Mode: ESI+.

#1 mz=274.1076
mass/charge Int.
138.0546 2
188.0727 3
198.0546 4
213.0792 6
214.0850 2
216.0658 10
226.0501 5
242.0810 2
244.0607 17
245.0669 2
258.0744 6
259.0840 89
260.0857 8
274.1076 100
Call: Ion C15H16NO4+, likely [M+H]+ of C15H15NO4; structure open. (p = 0.98). Retention 0.7 min.
Peak assignments: 198.0546 = C12H8NO2+ (loss of C3H8O2) | 216.0658 = C12H10NO3+ (loss of C3H6O) | 226.0501 = C13H8NO3+ (loss of C2H8O) | 244.0607 = C13H10NO4+ (loss of C2H6) | 259.0840 = C14H13NO4+• | 274.1076 = C15H16NO4+ precursor

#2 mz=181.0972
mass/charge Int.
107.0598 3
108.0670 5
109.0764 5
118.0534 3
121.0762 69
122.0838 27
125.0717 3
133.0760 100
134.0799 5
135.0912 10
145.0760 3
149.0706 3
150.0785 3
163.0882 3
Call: The ion is C9H13N2O2+. (p = 1.00). Retention 1.1 min.
Peak assignments: 109.0764 = C6H9N2+ (loss of C3H4O2) | 121.0762 = C7H9N2+ (loss of C2H4O2) | 122.0838 = C7H10N2+• | 133.0760 = C8H9N2+ (loss of CH4O2) | 135.0912 = C8H11N2+ (loss of CH2O2)

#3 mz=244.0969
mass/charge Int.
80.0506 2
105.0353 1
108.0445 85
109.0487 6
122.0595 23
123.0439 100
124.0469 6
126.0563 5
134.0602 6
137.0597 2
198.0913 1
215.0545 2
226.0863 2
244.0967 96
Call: Ion C14H14NO3+, likely [M+H]+ of C14H13NO3; structure open. (p = 0.82). Retention 0.6 min.
Peak assignments: 108.0445 = C6H6NO+ | 122.0595 = C7H8NO+ | 123.0439 = C7H7O2+ | 134.0602 = C8H8NO+ | 244.0967 = C14H14NO3+ precursor

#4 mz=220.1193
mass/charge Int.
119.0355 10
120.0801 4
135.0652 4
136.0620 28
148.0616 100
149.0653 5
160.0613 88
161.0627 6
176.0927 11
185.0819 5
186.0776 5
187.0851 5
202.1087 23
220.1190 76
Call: The ion is C10H14N5O+. Likely class: Imidazopyrimidines. (p = 1.00). Retention 0.3 min.
Peak assignments: 119.0355 = C5H3N4+ | 120.0801 = C8H10N+ | 136.0620 = C5H6N5+ (loss of C5H8O) | 148.0616 = C6H6N5+ (loss of C4H8O) | 160.0613 = C7H6N5+ (loss of C3H8O) | 176.0927 = C8H10N5+ (loss of C2H4O) | 185.0819 = C10H9N4+ (loss of H2O + NH3) | 186.0776 = C9H8N5+ (loss of CH6O) | 202.1087 = C10H12N5+ (loss of H2O) | 220.1190 = C10H14N5O+ precursor

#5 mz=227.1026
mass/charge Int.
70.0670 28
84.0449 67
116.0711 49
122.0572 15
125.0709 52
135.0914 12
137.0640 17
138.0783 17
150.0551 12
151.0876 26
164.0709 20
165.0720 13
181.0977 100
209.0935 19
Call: Ion C10H15N2O4+, likely [M+H]+ of C10H14N2O4; structure open. Likely class: Carboxylic acids and derivatives. (p = 0.96). Retention 0.5 min.
Peak assignments: 84.0449 = C4H6NO+ | 116.0711 = C5H10NO2+ | 125.0709 = C6H9N2O+ | 135.0914 = C8H11N2+ (loss of C2H4O4) | 138.0783 = C7H10N2O+• | 150.0551 = C8H8NO2+ (loss of C2H7NO2) | 151.0876 = C8H11N2O+ (loss of C2H4O3) | 164.0709 = C9H10NO2+ (loss of CH5NO2) | 181.0977 = C9H13N2O2+ (loss of CH2O2)

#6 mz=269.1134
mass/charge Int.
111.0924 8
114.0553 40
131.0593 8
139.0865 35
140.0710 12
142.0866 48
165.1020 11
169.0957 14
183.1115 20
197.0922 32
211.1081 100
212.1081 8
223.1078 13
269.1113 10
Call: Tentative composition C12H17N2O5+. (p = 0.69). Retention 0.5 min.
Peak assignments: 111.0924 = C6H11N2+ | 114.0553 = C5H8NO2+ | 139.0865 = C7H11N2O+ | 140.0710 = C7H10NO2+ | 142.0866 = C7H12NO2+ | 165.1020 = C9H13N2O+ | 197.0922 = C9H13N2O3+ (loss of C3H4O2) | 211.1081 = C10H15N2O3+ (loss of C2H2O2) | 223.1078 = C11H15N2O3+ (loss of CH2O2) | 269.1113 = C12H17N2O5+ precursor

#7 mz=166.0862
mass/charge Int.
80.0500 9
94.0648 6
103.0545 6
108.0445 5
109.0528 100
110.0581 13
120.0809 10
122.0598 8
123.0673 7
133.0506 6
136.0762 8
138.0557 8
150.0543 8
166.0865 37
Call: Ion C9H12NO2+, likely [M+H]+ of C9H11NO2; structure open. (p = 0.81). Retention 0.5 min.
Peak assignments: 80.0500 = C5H6N+ (loss of C4H6O2) | 94.0648 = C6H8N+ (loss of C3H4O2) | 103.0545 = C8H7+ (loss of CH5NO2) | 108.0445 = C6H6NO+ (loss of C3H6O) | 109.0528 = C6H7NO+• | 120.0809 = C8H10N+ (loss of CH2O2) | 122.0598 = C7H8NO+ (loss of C2H4O) | 136.0762 = C8H10NO+ (loss of CH2O) | 138.0557 = C7H8NO2+ (loss of C2H4) | 150.0543 = C8H8NO2+ (loss of CH4) | 166.0865 = C9H12NO2+ precursor

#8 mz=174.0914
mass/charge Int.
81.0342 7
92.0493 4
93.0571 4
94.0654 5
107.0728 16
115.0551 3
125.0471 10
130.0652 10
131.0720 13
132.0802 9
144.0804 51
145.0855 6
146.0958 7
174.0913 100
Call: The ion is C11H12NO+. (p = 0.99). Retention 0.6 min.
Peak assignments: 81.0342 = C5H5O+ (loss of C6H7N) | 92.0493 = C6H6N+ (loss of C5H6O) | 94.0654 = C6H8N+ (loss of C5H4O) | 107.0728 = C7H9N+• | 115.0551 = C9H7+ (loss of C2H5NO) | 130.0652 = C9H8N+ (loss of C2H4O) | 132.0802 = C9H10N+ (loss of C2H2O) | 144.0804 = C10H10N+ (loss of CH2O) | 146.0958 = C10H12N+ (loss of CO) | 174.0913 = C11H12NO+ precursor
Candidates, with the chance of each: 6% C[n+]1cccc(Cc2ccco2)c1 as [M]+ (in silico) | 4% 5-(furan-2-ylmethyl)-2-methylpyridine, Cc1ccc(Cc2ccco2)cn1 as [M+H]+ | 90% not listed

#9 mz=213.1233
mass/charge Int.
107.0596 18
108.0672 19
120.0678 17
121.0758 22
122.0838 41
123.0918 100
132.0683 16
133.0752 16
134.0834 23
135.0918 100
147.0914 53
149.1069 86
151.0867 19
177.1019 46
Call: Ion C10H17N2O3+, likely [M+H]+ of C10H16N2O3; structure open. Likely class: Diazines. (p = 0.98). Retention 1.0 min.
Peak assignments: 107.0596 = C6H7N2+ | 120.0678 = C7H8N2+• | 121.0758 = C7H9N2+ (loss of C3H8O3) | 122.0838 = C7H10N2+• | 123.0918 = C7H11N2+ (loss of C3H6O3) | 132.0683 = C8H8N2+• | 133.0752 = C8H9N2+ (loss of C2H8O3) | 134.0834 = C8H10N2+• | 135.0918 = C8H11N2+ (loss of C2H6O3) | 147.0914 = C9H11N2+ (loss of CH6O3) | 149.1069 = C9H13N2+ (loss of CH2O2 + H2O) | 151.0867 = C8H11N2O+ (loss of C2H6O2) | 177.1019 = C10H13N2O+ (loss of 2 H2O)
Candidates for C10H16N2O3 [M+H]+, with the chance of each: 13% 4-(5,6-dimethylpyrazin-2-yl)butane-1,2,3-triol, Cc1ncc(CC(O)C(O)CO)nc1C | 6% Cc1cnc(C)c(CC(O)C(O)CO)n1 (in silico) | 3% Cc1cnc(CC(O)C(O)CO)c(C)n1 (in silico) | 78% not listed

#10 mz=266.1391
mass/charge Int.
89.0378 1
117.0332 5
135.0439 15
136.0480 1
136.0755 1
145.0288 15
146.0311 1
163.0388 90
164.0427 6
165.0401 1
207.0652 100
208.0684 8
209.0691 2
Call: [M]+, C14H20NO4, C[N+](C)(C)CCOC(=O)C=Cc1ccc(O)c(O)c1, Caffeoylcholine [level 2]. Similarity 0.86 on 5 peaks. Retention 1.0 min.
Peak assignments: 117.0332 = C8H5O+ | 135.0439 = C8H7O2+ (piece *C=Cc1ccc(O)c(O)c1) | 145.0288 = C9H5O2+ | 207.0652 = C11H11O4+ (piece *CCOC(=O)C=Cc1ccc(O)c(O)c1)

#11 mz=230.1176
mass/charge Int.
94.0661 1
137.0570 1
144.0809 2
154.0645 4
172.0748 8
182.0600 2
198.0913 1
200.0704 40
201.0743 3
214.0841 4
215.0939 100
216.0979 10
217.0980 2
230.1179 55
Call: Ion C14H16NO2+, likely [M+H]+ of C14H15NO2; structure open. (p = 0.98). Retention 0.7 min.
Peak assignments: 200.0704 = C12H10NO2+ (loss of C2H6) | 215.0939 = C13H13NO2+• | 230.1179 = C14H16NO2+ precursor

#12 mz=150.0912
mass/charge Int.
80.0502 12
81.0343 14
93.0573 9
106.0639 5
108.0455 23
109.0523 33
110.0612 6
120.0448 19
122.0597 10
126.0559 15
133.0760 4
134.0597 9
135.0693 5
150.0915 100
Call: The ion is C9H12NO+. (p = 0.99). Retention 0.4 min.
Peak assignments: 80.0502 = C5H6N+ (loss of C4H6O) | 81.0343 = C5H5O+ (loss of C4H7N) | 93.0573 = C6H7N+• | 109.0523 = C6H7NO+• | 120.0448 = C7H6NO+ (loss of C2H6) | 122.0597 = C7H8NO+ (loss of C2H4) | 134.0597 = C8H8NO+ (loss of CH4) | 150.0915 = C9H12NO+ precursor

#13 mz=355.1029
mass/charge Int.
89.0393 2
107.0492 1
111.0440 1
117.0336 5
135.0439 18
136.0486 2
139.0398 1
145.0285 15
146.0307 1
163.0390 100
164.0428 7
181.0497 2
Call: C16H18O9, seen as [M+H]+. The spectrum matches Chlorogenic Acid, O=C(C=Cc1ccc(O)c(O)c1)OC1CC(O)(C(=O)O)CC(O)C1O (MSI level 2). Could also be Cryptochlorogenic acid (O=C(C=Cc1ccc(O)c(O)c1)OC1C(O)CC(O)(C(=O)O)CC1O). Compound class: Organic oxygen compounds / Organooxygen compounds. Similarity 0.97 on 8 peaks. Retention 0.7 min.
Peak assignments: 89.0393 = C7H5+ | 107.0492 = C7H7O+ | 117.0336 = C8H5O+ | 135.0439 = C8H7O2+ | 145.0285 = C9H5O2+

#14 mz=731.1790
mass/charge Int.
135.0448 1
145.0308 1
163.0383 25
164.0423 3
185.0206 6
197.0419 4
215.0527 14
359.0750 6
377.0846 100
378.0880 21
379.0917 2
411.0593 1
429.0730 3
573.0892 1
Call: The ion is C32H36NaO18+. Likely class: Organooxygen compounds. (p = 1.00). Retention 0.9 min.
Peak assignments: 185.0206 = C9H6NaO3+ | 215.0527 = C7H12NaO6+ | 377.0846 = C16H18NaO9+

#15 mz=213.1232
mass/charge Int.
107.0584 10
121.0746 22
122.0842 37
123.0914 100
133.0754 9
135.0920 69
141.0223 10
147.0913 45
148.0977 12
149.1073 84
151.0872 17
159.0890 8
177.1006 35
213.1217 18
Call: Ion C10H17N2O3+, likely [M+H]+ of C10H16N2O3; structure open. Likely class: Diazines. (p = 0.99). Retention 0.7 min.
Peak assignments: 122.0842 = C7H10N2+• | 123.0914 = C7H11N2+ (loss of C3H6O3) | 133.0754 = C8H9N2+ (loss of C2H8O3) | 135.0920 = C8H11N2+ (loss of C2H6O3) | 147.0913 = C9H11N2+ (loss of CH6O3) | 148.0977 = C6H14NO3+ (loss of C4H3N) | 149.1073 = C9H13N2+ (loss of CH2O2 + H2O) | 151.0872 = C8H11N2O+ (loss of C2H6O2) | 213.1217 = C10H17N2O3+ precursor
Candidates for C10H16N2O3 [M+H]+, with the chance of each: 13% 4-(5,6-dimethylpyrazin-2-yl)butane-1,2,3-triol, Cc1ncc(CC(O)C(O)CO)nc1C | 6% Cc1cnc(C)c(CC(O)C(O)CO)n1 (in silico) | 3% Cc1cnc(CC(O)C(O)CO)c(C)n1 (in silico) | 78% not listed

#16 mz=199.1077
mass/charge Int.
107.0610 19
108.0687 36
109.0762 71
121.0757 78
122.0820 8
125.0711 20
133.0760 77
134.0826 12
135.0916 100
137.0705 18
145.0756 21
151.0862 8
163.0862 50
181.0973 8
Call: Ion C9H15N2O3+, likely [M+H]+ of C9H14N2O3; structure open. Likely class: Diazines. (p = 1.00). Retention 0.5 min.
Peak assignments: 107.0610 = C6H7N2+ (loss of C3H8O3) | 108.0687 = C6H8N2+• | 109.0762 = C6H9N2+ (loss of C3H6O3) | 121.0757 = C7H9N2+ (loss of C2H6O3) | 125.0711 = C6H9N2O+ (loss of C3H6O2) | 133.0760 = C8H9N2+ (loss of CH6O3) | 135.0916 = C8H11N2+ (loss of CH2O2 + H2O) | 137.0705 = C7H9N2O+ (loss of C2H6O2) | 145.0756 = C9H9N2+ (loss of 3 H2O) | 151.0862 = C8H11N2O+ (loss of CH4O2) | 163.0862 = C9H11N2O+ (loss of 2 H2O) | 181.0973 = C9H13N2O2+ (loss of H2O)
Candidates for C9H14N2O3 [M+H]+, with the chance of each: 36% 2-Methyl-3-(2',3',4'-trihydroxybutyl)pyrazine, Cc1nccnc1CC(O)C(O)CO | 17% 4-(6-methylpyrazin-2-yl)butane-1,2,3-triol, Cc1cncc(CC(O)C(O)CO)n1 | 47% not listed

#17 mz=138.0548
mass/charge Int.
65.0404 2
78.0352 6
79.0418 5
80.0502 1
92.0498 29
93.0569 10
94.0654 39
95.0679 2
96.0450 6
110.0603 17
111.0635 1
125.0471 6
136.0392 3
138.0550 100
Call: The ion is C7H8NO2+. Likely class: Pyridines and derivatives. (p = 1.00). Retention 0.2 min.
Peak assignments: 79.0418 = C5H5N+• | 92.0498 = C6H6N+ (loss of CH2O2) | 93.0569 = C6H7N+• | 94.0654 = C6H8N+ (loss of CO2) | 96.0450 = C5H6NO+ (loss of C2H2O) | 110.0603 = C6H8NO+ (loss of CO) | 125.0471 = C6H7NO2+• | 138.0550 = C7H8NO2+ precursor

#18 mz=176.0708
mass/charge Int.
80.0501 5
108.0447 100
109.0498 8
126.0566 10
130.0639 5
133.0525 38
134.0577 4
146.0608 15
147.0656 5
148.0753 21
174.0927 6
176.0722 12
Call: Ion C10H10NO2+, likely [M+H]+ of C10H9NO2; structure open. (p = 0.97). Retention 1.2 min.
Peak assignments: 80.0501 = C5H6N+ (loss of C5H4O2) | 108.0447 = C6H6NO+ (loss of C4H4O) | 133.0525 = C8H7NO+• | 146.0608 = C9H8NO+ (loss of CH2O) | 148.0753 = C9H10NO+ (loss of CO) | 176.0722 = C10H10NO2+ precursor
Candidates for C10H9NO2 [M+H]+, with the chance of each: 17% Oc1ccc(Cc2ccco2)nc1 (in silico) | 83% not listed

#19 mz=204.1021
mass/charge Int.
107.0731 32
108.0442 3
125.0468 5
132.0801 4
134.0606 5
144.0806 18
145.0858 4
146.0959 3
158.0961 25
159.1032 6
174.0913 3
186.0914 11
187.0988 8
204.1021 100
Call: The ion is C12H14NO2+. (p = 0.99). Retention 0.4 min.
Peak assignments: 107.0731 = C7H9N+• | 108.0442 = C6H6NO+ (loss of C6H8O) | 125.0468 = C6H7NO2+• | 132.0801 = C9H10N+ (loss of C3H4O2) | 134.0606 = C8H8NO+ (loss of C4H6O) | 144.0806 = C10H10N+ (loss of C2H4O2) | 146.0959 = C10H12N+ (loss of C2H2O2) | 158.0961 = C11H12N+ (loss of CH2O2) | 174.0913 = C11H12NO+ (loss of CH2O) | 186.0914 = C12H12NO+ (loss of H2O) | 187.0988 = C12H13NO+• | 204.1021 = C12H14NO2+ precursor

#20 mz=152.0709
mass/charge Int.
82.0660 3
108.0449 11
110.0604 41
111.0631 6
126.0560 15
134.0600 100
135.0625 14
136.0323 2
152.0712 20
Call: Ion C8H10NO2+, likely [M+H]+ of C8H9NO2; structure open. (p = 0.98). Retention 0.9 min.
Peak assignments: 108.0449 = C6H6NO+ (loss of C2H4O) | 110.0604 = C6H8NO+ (loss of C2H2O) | 126.0560 = C6H8NO2+ (loss of C2H2) | 134.0600 = C8H8NO+ (loss of H2O) | 152.0712 = C8H10NO2+ precursor

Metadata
Source given for the study: food metagenome
Acquired on: maXis
Method: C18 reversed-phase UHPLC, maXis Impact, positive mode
Material: coffee
Extract: ethanol
Dataset: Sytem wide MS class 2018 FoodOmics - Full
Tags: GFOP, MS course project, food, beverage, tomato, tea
